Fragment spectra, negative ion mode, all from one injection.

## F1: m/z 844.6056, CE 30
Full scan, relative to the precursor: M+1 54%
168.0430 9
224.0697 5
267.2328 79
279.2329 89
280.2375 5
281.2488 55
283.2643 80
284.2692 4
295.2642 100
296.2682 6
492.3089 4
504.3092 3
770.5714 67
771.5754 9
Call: PC 36:2, C44H84NO8P, [M+CH3COO]-; phosphatidylcholine by its class-specific fragments. Only the total of carbons and double bonds is known. RT 830 s.
Assigned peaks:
  770.5714: C43H81NO8P- (C3H6O2 lost)
  492.3089: C24H47NO7P-
  295.2642: C19H35O2-
  283.2643: C18H35O2-
  281.2488: C18H33O2-
  279.2329: C18H31O2-
  267.2328: C17H31O2-
  224.0697: C7H15NO5P-
  168.0430: C4H11NO4P-

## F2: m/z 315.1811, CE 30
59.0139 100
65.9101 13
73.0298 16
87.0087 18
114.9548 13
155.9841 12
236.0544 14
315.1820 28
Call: Ion formula C16H27O6-; adduct and structure open. RT 829 s.
Assigned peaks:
  315.1820: C16H27O6- precursor
  87.0087: C3H3O3-
  73.0298: C3H5O2-
  59.0139: C2H3O2-

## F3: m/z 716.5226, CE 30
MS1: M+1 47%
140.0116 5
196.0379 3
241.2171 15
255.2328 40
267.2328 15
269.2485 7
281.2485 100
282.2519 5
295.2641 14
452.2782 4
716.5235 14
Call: PE 34:1, C39H76NO8P, [M-H]-; phosphatidylethanolamine by its class-specific fragments. RT 831 s.
Assigned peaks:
  716.5235: C39H75NO8P- precursor
  452.2782: C21H43NO7P-
  295.2641: C19H35O2-
  281.2485: C18H33O2-
  269.2485: C17H33O2-
  267.2328: C17H31O2-
  255.2328: C16H31O2-
  241.2171: C15H29O2-
  140.0116: C2H7NO4P-

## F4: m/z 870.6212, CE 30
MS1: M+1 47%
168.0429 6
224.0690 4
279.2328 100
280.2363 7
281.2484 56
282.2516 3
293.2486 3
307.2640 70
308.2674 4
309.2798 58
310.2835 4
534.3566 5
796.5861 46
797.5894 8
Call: Lipid: PC 38:3 (C46H86NO8P, [M+CH3COO]-). Sum composition; the individual chains are not resolved. RT 828 s.
Assigned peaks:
  796.5861: C45H83NO8P- (C3H6O2 lost)
  534.3566: C27H53NO7P-
  309.2798: C20H37O2-
  307.2640: C20H35O2-
  281.2484: C18H33O2-
  279.2328: C18H31O2-
  224.0690: C7H15NO5P-
  168.0429: C4H11NO4P-

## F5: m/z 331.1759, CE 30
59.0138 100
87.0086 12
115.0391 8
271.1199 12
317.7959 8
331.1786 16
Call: Ion formula C16H27O7-; adduct and structure open. RT 831 s.
Assigned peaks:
  331.1786: C16H27O7- precursor
  115.0391: C5H7O3-
  87.0086: C3H3O3-
  59.0138: C2H3O2-

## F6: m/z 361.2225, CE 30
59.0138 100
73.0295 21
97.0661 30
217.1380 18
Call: Ion formula C18H33O7-; adduct and structure open. RT 832 s.
Assigned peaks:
  97.0661: C6H9O-
  73.0295: C3H5O2-
  59.0138: C2H3O2-

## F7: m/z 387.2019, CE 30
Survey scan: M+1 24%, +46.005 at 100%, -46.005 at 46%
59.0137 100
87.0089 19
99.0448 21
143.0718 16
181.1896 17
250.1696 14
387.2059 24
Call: Ion formula C19H31O8-; adduct and structure open. RT 833 s.
Assigned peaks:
  387.2059: C19H31O8- precursor
  143.0718: C7H11O3-
  99.0448: C5H7O2-
  87.0089: C3H3O3-
  59.0137: C2H3O2-

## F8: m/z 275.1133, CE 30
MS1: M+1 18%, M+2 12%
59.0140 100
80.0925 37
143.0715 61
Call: Ion formula C12H19O7-; adduct and structure open. RT 831 s.
Assigned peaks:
  143.0715: C7H11O3-
  59.0140: C2H3O2-

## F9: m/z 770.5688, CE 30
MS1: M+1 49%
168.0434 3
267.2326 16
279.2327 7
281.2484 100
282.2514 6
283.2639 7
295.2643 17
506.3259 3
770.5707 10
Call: Likely formula C43H82NO8P ([M-H]-, ion C43H81NO8P-). RT 828 s.
Assigned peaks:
  770.5707: C43H81NO8P- precursor
  295.2643: C19H35O2-
  283.2639: C18H35O2-
  281.2484: C18H33O2-
  279.2327: C18H31O2-
  267.2326: C17H31O2-

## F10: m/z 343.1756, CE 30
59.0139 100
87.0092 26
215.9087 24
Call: Ion formula C17H27O7-; adduct and structure open. RT 829 s.
Assigned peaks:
  87.0092: C3H3O3-
  59.0139: C2H3O2-

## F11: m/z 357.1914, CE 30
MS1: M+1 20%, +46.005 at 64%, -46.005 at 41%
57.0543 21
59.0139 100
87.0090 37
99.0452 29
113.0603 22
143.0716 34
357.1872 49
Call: Ion formula C18H29O7-; adduct and structure open. RT 833 s.
Assigned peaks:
  143.0716: C7H11O3-
  113.0603: C6H9O2-
  99.0452: C5H7O2-
  87.0090: C3H3O3-
  59.0139: C2H3O2-

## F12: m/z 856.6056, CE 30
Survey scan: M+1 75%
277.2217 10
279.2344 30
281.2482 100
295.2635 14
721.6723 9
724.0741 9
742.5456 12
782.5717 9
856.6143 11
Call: Head-group and chain ions give phosphatidylcholine: PC 18:2_19:1, C45H84NO8P, [M+CH3COO]-. Chain lengths come from the fragments; sn-positions and double-bond positions are open. RT 829 s.
Assigned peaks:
  856.6143: C47H87NO10P- precursor
  782.5717: C44H81NO8P- (C3H6O2 lost)
  295.2635: C19H35O2-
  281.2482: C18H33O2-

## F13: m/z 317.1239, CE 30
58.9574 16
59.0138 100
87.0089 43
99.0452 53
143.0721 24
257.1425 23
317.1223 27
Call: Ion formula C14H21O8-; adduct and structure open. RT 828 s.
Assigned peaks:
  317.1223: C14H21O8- precursor
  143.0721: C7H11O3-
  99.0452: C5H7O2-
  87.0089: C3H3O3-
  59.0138: C2H3O2-

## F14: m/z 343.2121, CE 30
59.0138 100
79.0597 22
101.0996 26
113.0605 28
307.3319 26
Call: Ion formula C18H31O6-; adduct and structure open. RT 831 s.
Assigned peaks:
  113.0605: C6H9O2-
  59.0138: C2H3O2-

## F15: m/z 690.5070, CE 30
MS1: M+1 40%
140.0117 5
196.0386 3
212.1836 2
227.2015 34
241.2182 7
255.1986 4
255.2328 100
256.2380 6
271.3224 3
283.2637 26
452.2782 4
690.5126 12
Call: Level 3: PE 16:0_16:0 | C37H74NO8P | [M-H]-. RT 832 s.
Assigned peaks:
  690.5126: C37H73NO8P- precursor
  283.2637: C18H35O2-
  255.2328: C16H31O2-
  241.2182: C15H29O2-
  227.2015: C14H27O2-
  140.0117: C2H7NO4P-

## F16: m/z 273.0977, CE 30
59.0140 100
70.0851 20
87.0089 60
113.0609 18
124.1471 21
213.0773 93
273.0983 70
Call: Ion formula C12H17O7-; adduct and structure open. RT 827 s.
Assigned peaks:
  273.0983: C12H17O7- precursor
  213.0773: C10H13O5- (C2H4O2 lost)
  113.0609: C6H9O2-
  87.0089: C3H3O3-
  59.0140: C2H3O2-

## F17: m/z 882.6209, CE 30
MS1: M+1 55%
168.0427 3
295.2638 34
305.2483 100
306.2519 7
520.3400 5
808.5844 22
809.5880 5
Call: Lipid: PC 19:1_20:3 (C47H86NO8P, [M+CH3COO]-). RT 832 s.
Assigned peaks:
  808.5844: C46H83NO8P- (C3H6O2 lost)
  520.3400: C26H51NO7P-
  305.2483: C20H33O2-
  295.2638: C19H35O2-

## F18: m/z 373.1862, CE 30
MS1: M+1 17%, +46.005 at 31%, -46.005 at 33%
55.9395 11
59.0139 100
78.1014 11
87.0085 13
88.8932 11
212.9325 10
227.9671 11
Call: Ion formula C18H29O8-; adduct and structure open. RT 829 s.
Assigned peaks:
  87.0085: C3H3O3-
  59.0139: C2H3O2-

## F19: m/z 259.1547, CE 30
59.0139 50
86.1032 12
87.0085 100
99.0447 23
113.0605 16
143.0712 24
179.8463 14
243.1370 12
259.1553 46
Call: Ion formula C13H23O5-; adduct and structure open. RT 830 s.
Assigned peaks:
  259.1553: C13H23O5- precursor
  143.0712: C7H11O3-
  113.0605: C6H9O2-
  99.0447: C5H7O2-
  87.0085: C3H3O3-
  59.0139: C2H3O2-

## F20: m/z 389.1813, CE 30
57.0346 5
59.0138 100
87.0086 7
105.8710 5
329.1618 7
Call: Ion formula C18H29O9-; adduct and structure open. RT 833 s.
Assigned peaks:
  87.0086: C3H3O3-
  59.0138: C2H3O2-
  57.0346: C3H5O-

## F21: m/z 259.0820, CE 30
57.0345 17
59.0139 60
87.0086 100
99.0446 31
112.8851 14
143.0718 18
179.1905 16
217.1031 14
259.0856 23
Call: Ion formula C11H15O7-; adduct and structure open. RT 829 s.
Assigned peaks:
  143.0718: C7H11O3-
  99.0446: C5H7O2-
  87.0086: C3H3O3-
  59.0139: C2H3O2-
  57.0345: C3H5O-

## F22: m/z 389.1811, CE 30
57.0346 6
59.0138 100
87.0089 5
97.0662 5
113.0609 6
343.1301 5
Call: Ion formula C18H29O9-; adduct and structure open. RT 827 s.
Assigned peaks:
  113.0609: C6H9O2-
  97.0662: C6H9O-
  87.0089: C3H3O3-
  59.0138: C2H3O2-
  57.0346: C3H5O-

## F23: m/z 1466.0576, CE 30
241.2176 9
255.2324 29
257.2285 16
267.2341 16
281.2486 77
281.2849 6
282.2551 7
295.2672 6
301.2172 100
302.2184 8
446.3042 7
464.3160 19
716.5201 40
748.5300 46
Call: No annotation. RT 832 s.

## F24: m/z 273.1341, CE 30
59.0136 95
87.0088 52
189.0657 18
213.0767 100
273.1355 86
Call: Ion formula C13H21O6-; adduct and structure open. RT 829 s.
Assigned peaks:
  273.1355: C13H21O6- precursor
  213.0767: C10H13O5- (C3H8O lost)
  87.0088: C3H3O3-
  59.0136: C2H3O2-

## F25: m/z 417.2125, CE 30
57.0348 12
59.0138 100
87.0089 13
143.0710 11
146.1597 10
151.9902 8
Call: Ion formula C20H33O9-; adduct and structure open. RT 829 s.
Assigned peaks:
  143.0710: C7H11O3-
  87.0089: C3H3O3-
  59.0138: C2H3O2-
  57.0348: C3H5O-

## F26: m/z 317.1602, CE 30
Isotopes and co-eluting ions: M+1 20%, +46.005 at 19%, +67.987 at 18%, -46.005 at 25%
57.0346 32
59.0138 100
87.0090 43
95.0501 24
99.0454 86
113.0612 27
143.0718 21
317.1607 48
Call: Ion formula C15H25O7-; adduct and structure open. RT 832 s.
Assigned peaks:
  317.1607: C15H25O7- precursor
  143.0718: C7H11O3-
  113.0612: C6H9O2-
  99.0454: C5H7O2-
  95.0501: C6H7O-
  87.0090: C3H3O3-
  59.0138: C2H3O2-
  57.0346: C3H5O-

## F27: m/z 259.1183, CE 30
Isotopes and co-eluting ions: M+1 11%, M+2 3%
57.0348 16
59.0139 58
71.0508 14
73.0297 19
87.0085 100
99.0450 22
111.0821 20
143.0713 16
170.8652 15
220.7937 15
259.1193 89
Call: Ion formula C12H19O6-; adduct and structure open. RT 833 s.
Assigned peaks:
  259.1193: C12H19O6- precursor
  143.0713: C7H11O3-
  111.0821: C7H11O-
  99.0450: C5H7O2-
  87.0085: C3H3O3-
  73.0297: C3H5O2-
  71.0508: C4H7O-
  59.0139: C2H3O2-
  57.0348: C3H5O-

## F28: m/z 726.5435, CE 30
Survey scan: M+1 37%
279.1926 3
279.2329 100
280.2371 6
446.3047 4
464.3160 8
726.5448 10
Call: Likely formula C41H78NO7P ([M-H]-, ion C41H77NO7P-). RT 830 s.
Assigned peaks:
  726.5448: C41H77NO7P- precursor
  279.2329: C18H31O2-

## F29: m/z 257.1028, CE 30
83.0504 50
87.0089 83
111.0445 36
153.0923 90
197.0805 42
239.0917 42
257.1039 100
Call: Ion formula C12H17O6-; adduct and structure open. RT 832 s.
Assigned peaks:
  257.1039: C12H17O6- precursor
  239.0917: C12H15O5- (H2O lost)
  153.0923: C9H13O2-
  111.0445: C6H7O2-
  87.0089: C3H3O3-
  83.0504: C5H7O-

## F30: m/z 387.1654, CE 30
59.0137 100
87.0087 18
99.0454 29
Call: Ion formula C18H27O9-; adduct and structure open. RT 829 s.
Assigned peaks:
  99.0454: C5H7O2-
  87.0087: C3H3O3-
  59.0137: C2H3O2-

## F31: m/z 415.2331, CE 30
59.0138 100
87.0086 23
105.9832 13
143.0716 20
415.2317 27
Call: Ion formula C21H35O8-; adduct and structure open. RT 829 s.
Assigned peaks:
  415.2317: C21H35O8- precursor
  143.0716: C7H11O3-
  87.0086: C3H3O3-
  59.0138: C2H3O2-

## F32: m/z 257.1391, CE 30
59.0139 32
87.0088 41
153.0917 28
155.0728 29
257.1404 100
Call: Ion formula C13H21O5-; adduct and structure open. RT 829 s.
Assigned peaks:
  257.1404: C13H21O5- precursor
  153.0917: C9H13O2-
  87.0088: C3H3O3-
  59.0139: C2H3O2-

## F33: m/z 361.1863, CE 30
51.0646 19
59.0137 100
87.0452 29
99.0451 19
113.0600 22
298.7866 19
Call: Ion formula C17H29O8-; adduct and structure open. RT 829 s.
Assigned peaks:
  113.0600: C6H9O2-
  99.0451: C5H7O2-
  87.0452: C4H7O2-
  59.0137: C2H3O2-

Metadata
Sample origin: Caenorhabditis elegans
Mass spectrometer: Thermo Orbitrap ID-X Tribrid
Study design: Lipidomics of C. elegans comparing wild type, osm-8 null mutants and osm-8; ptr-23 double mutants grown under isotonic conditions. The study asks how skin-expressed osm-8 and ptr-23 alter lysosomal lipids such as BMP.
Genotype: wild type
Material: whole worms (day 1 adults)
Medium: NGM plates with OP50, 51 mM NaCl
Time: day 1 adult
Method: negative mode lipidomics, C18
Dataset: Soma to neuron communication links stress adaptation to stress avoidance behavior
